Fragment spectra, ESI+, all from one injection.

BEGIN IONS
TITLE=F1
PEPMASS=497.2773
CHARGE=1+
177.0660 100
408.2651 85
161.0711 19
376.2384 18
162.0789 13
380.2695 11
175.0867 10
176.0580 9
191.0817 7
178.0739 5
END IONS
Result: No confident match or formula. Elutes at 4170 s.

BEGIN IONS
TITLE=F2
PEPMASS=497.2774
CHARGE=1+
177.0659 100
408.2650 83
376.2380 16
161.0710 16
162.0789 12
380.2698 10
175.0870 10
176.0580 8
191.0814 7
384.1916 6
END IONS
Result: No annotation. Elutes at 4172 s.

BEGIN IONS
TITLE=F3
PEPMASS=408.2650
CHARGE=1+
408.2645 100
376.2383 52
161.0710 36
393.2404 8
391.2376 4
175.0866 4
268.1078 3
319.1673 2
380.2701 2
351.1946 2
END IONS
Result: Unassigned. Elutes at 4173 s.

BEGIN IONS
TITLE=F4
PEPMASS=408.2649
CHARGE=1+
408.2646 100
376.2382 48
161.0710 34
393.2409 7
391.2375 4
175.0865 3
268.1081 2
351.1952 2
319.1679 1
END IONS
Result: Unassigned. Elutes at 4174 s.

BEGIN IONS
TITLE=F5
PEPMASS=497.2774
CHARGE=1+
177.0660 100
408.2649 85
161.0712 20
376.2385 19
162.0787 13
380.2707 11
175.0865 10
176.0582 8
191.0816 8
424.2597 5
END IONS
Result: Unassigned. Elutes at 4175 s.

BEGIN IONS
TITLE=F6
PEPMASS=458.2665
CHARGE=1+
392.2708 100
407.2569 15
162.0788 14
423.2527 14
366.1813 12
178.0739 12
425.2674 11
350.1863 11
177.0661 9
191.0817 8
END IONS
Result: Unassigned. Elutes at 4177 s.

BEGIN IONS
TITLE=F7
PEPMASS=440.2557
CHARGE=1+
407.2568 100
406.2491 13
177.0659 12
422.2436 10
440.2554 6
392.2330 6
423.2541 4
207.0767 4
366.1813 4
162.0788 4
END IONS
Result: Unassigned. Elutes at 4178 s.

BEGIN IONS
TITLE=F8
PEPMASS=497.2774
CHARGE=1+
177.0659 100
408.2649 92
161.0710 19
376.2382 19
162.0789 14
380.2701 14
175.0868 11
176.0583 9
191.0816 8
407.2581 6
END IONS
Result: No confident match or formula. Elutes at 4183 s.

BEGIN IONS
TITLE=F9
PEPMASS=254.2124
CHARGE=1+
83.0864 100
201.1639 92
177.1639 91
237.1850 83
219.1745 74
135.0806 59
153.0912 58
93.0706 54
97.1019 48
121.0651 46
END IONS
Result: Composition C15H28NO2+; not identified further. Confidence 0.99. Elutes at 4190 s.
Fragment ions: 83.0864 = C6H11+; 93.0706 = C7H9+; 97.1019 = C7H13+; 121.0651 = C8H9O+; 135.0806 = C9H11O+; 153.0912 = C9H13O2+; 177.1639 = C13H21+ loss of C2H7NO2

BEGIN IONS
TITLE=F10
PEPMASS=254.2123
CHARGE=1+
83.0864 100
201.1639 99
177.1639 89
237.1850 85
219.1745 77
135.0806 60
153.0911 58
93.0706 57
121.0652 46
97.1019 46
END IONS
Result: Composition C15H28NO2+; not identified further. Confidence 0.99. Elutes at 4193 s.
Fragment ions: 83.0864 = C6H11+; 93.0706 = C7H9+; 97.1019 = C7H13+; 121.0652 = C8H9O+; 135.0806 = C9H11O+; 153.0911 = C9H13O2+; 177.1639 = C13H21+ loss of C2H7NO2

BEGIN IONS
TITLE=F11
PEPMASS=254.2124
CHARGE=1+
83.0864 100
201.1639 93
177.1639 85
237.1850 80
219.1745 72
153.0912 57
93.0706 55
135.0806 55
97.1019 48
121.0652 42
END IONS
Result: Composition C15H28NO2+; not identified further. Confidence 0.99. Elutes at 4195 s.
Fragment ions: 83.0864 = C6H11+; 93.0706 = C7H9+; 97.1019 = C7H13+; 121.0652 = C8H9O+; 135.0806 = C9H11O+; 153.0912 = C9H13O2+; 177.1639 = C13H21+ loss of C2H7NO2

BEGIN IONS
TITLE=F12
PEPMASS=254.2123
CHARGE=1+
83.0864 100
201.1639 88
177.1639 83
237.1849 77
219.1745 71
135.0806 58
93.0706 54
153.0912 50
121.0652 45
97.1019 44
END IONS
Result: Composition C15H28NO2+; not identified further. Confidence 0.99. Elutes at 4196 s.
Fragment ions: 83.0864 = C6H11+; 93.0706 = C7H9+; 97.1019 = C7H13+; 121.0652 = C8H9O+; 135.0806 = C9H11O+; 153.0912 = C9H13O2+; 177.1639 = C13H21+ loss of C2H7NO2

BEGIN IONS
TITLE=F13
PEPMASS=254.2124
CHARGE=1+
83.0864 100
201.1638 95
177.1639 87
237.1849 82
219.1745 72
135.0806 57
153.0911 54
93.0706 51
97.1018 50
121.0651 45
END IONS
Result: Composition C15H28NO2+; not identified further. Confidence 0.99. Elutes at 4197 s.
Fragment ions: 83.0864 = C6H11+; 93.0706 = C7H9+; 97.1018 = C7H13+; 121.0651 = C8H9O+; 135.0806 = C9H11O+; 153.0911 = C9H13O2+; 177.1639 = C13H21+ loss of C2H7NO2

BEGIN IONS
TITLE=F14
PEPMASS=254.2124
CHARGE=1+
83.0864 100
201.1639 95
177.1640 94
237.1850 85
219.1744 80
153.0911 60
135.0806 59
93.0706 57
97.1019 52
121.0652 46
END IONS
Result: Composition C15H28NO2+; not identified further. Confidence 0.99. Elutes at 4199 s.
Fragment ions: 83.0864 = C6H11+; 93.0706 = C7H9+; 97.1019 = C7H13+; 121.0652 = C8H9O+; 135.0806 = C9H11O+; 153.0911 = C9H13O2+; 177.1640 = C13H21+ loss of C2H7NO2

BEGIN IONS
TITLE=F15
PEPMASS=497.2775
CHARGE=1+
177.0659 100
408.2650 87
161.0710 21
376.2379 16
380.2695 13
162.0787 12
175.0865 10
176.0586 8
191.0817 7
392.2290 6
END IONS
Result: Not annotated. Elutes at 4200 s.

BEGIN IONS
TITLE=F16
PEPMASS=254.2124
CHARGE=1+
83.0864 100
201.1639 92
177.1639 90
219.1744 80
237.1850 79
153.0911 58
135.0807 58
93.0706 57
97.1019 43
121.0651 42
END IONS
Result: Composition C15H28NO2+; not identified further. Confidence 0.99. Elutes at 4200 s.
Fragment ions: 83.0864 = C6H11+; 93.0706 = C7H9+; 97.1019 = C7H13+; 121.0651 = C8H9O+; 135.0807 = C9H11O+; 153.0911 = C9H13O2+; 177.1639 = C13H21+ loss of C2H7NO2

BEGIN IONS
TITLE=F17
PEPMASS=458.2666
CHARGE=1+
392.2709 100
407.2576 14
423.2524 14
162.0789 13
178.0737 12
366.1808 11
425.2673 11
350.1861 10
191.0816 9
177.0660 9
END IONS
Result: No confident match or formula. Elutes at 4201 s.

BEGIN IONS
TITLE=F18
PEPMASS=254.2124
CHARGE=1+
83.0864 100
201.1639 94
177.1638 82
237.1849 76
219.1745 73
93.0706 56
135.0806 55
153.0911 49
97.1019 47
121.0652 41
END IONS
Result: Composition C15H28NO2+; not identified further. Confidence 0.99. Elutes at 4201 s.
Fragment ions: 83.0864 = C6H11+; 93.0706 = C7H9+; 97.1019 = C7H13+; 121.0652 = C8H9O+; 135.0806 = C9H11O+; 153.0911 = C9H13O2+; 177.1638 = C13H21+ loss of C2H7NO2

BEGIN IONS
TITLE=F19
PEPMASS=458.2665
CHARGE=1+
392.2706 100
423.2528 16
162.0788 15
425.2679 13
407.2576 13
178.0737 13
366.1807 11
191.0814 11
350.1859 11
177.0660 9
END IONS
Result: No confident match or formula. Elutes at 4202 s.

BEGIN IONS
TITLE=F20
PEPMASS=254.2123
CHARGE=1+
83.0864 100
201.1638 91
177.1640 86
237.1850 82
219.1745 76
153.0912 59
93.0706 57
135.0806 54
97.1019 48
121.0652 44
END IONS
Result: Composition C15H28NO2+; not identified further. Confidence 0.99. Elutes at 4202 s.
Fragment ions: 83.0864 = C6H11+; 93.0706 = C7H9+; 97.1019 = C7H13+; 121.0652 = C8H9O+; 135.0806 = C9H11O+; 153.0912 = C9H13O2+; 177.1640 = C13H21+ loss of C2H7NO2

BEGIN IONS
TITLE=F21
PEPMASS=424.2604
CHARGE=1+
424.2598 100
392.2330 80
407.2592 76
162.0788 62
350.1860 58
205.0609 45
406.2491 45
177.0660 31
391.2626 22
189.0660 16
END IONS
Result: No confident match or formula. Elutes at 4203 s.

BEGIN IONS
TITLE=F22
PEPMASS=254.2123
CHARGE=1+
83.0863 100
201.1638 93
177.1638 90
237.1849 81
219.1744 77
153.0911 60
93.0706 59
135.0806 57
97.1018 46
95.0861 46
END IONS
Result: Composition C15H28NO2+; not identified further. Confidence 0.99. Elutes at 4205 s.
Fragment ions: 83.0863 = C6H11+; 93.0706 = C7H9+; 95.0861 = C7H11+; 97.1018 = C7H13+; 135.0806 = C9H11O+; 153.0911 = C9H13O2+; 177.1638 = C13H21+ loss of C2H7NO2

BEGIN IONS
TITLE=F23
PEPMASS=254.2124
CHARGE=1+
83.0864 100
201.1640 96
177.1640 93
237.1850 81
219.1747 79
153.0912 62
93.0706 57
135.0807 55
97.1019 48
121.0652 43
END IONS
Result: Composition C15H28NO2+; not identified further. Confidence 0.99. Elutes at 4207 s.
Fragment ions: 83.0864 = C6H11+; 93.0706 = C7H9+; 97.1019 = C7H13+; 121.0652 = C8H9O+; 135.0807 = C9H11O+; 153.0912 = C9H13O2+; 177.1640 = C13H21+ loss of C2H7NO2; 201.1640 = C15H21+ loss of 2 H2O + NH3; 219.1747 = C15H23O+ loss of H2O + NH3

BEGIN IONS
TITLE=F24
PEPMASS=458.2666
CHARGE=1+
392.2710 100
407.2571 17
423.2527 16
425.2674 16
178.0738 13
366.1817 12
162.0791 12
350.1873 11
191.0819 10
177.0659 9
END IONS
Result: Unassigned. Elutes at 4211 s.

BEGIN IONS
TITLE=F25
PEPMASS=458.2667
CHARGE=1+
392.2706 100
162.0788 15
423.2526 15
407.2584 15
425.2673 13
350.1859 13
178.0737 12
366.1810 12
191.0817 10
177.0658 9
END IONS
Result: Not annotated. Elutes at 4215 s.

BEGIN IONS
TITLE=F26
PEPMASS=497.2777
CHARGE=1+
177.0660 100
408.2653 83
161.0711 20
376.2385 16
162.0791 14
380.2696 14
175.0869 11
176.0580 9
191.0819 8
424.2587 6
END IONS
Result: Not annotated. Elutes at 4216 s.

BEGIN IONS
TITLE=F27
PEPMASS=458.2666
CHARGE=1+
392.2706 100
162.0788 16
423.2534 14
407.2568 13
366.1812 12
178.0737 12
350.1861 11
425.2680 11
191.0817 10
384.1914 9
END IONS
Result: Not annotated. Elutes at 4225 s.

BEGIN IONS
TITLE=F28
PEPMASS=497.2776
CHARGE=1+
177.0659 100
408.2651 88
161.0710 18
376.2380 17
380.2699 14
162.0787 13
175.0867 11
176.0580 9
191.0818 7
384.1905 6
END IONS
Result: No annotation. Elutes at 4226 s.

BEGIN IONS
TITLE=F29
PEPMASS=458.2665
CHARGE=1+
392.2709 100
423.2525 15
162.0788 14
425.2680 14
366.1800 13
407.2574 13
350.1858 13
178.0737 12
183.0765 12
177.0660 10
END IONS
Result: Unassigned. Elutes at 4232 s.

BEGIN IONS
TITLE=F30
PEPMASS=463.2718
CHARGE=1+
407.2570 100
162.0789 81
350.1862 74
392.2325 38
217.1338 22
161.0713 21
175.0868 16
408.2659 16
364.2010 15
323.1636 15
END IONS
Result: Unknown. Elutes at 4241 s.

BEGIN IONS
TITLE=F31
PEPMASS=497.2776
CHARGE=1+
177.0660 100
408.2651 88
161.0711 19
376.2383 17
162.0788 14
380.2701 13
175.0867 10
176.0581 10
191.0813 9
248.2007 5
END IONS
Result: No annotation. Elutes at 4242 s.

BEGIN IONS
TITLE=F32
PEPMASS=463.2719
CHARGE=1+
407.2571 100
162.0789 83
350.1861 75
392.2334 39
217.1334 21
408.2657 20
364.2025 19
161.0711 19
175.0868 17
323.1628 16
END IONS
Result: No confident match or formula. Elutes at 4246 s.

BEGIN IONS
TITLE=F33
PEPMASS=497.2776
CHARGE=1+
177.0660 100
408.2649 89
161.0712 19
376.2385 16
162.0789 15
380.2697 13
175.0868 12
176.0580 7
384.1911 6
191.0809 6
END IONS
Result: Unassigned. Elutes at 4247 s.

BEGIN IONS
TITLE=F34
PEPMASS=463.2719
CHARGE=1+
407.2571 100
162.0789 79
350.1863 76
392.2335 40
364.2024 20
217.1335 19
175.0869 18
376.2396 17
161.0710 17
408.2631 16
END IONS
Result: Unknown. Elutes at 4248 s.

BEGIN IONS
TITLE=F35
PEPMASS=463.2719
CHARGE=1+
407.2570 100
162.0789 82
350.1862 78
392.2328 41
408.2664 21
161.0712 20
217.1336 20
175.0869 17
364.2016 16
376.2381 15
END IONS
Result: Unassigned. Elutes at 4251 s.

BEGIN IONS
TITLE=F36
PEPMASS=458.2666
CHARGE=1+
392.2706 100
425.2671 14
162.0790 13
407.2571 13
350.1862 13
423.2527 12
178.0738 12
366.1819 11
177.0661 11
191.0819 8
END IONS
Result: Unknown. Elutes at 4252 s.

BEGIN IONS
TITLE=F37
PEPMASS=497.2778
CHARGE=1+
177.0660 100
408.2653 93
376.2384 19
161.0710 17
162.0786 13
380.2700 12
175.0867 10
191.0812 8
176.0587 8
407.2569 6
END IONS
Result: Not annotated. Elutes at 4253 s.

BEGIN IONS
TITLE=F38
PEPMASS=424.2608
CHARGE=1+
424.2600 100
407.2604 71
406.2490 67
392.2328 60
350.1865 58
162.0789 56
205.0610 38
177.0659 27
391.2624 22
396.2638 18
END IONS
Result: Unassigned. Elutes at 4266 s.

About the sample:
Source: Streptomyces coelicolor
MS platform: Diones UltiMate 3000
Study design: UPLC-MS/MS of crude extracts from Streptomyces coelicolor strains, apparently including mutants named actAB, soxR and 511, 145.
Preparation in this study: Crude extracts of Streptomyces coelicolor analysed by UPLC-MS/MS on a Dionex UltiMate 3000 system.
Project: Streptomyces data August 2019
Keywords: Streptomyces
Repository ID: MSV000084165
